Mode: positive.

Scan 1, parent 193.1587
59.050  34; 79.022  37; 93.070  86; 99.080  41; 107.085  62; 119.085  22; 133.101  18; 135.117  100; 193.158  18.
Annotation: Ion formula C13H21O+; adduct and structure open. (p = 1.00).
Annotated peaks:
- 59.050 C3H7O+
- 93.070 C7H9+
- 99.080 C6H11O+ (loss of C7H10)
- 107.085 C8H11+ (loss of C5H10O)
- 119.085 C9H11+ (loss of C4H10O)
- 133.101 C10H13+ (loss of C3H8O)
- 135.117 C10H15+ (loss of C3H6O)
- 193.158 C13H21O+ precursor

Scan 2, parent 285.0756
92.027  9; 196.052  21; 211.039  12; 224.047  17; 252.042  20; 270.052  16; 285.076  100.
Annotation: Ion formula C16H13O5+; adduct and structure open. (p = 1.00).
Annotated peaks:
- 196.052 C13H8O2+•
- 211.039 C13H7O3+ (loss of C3H6O2)
- 224.047 C14H8O3+•
- 252.042 C15H8O4+•
- 270.052 C15H10O5+•
- 285.076 C16H13O5+ precursor

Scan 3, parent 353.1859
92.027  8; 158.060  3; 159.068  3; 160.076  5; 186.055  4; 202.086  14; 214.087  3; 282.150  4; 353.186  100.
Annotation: Ion formula C21H25N2O3+; adduct and structure open. (p = 1.00).
Annotated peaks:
- 158.060 C10H8NO+
- 159.068 C10H9NO+•
- 160.076 C10H10NO+
- 186.055 C11H8NO2+
- 202.086 C12H12NO2+
- 214.087 C13H12NO2+
- 282.150 C18H20NO2+ (loss of C3H5NO)
- 353.186 C21H25N2O3+ precursor
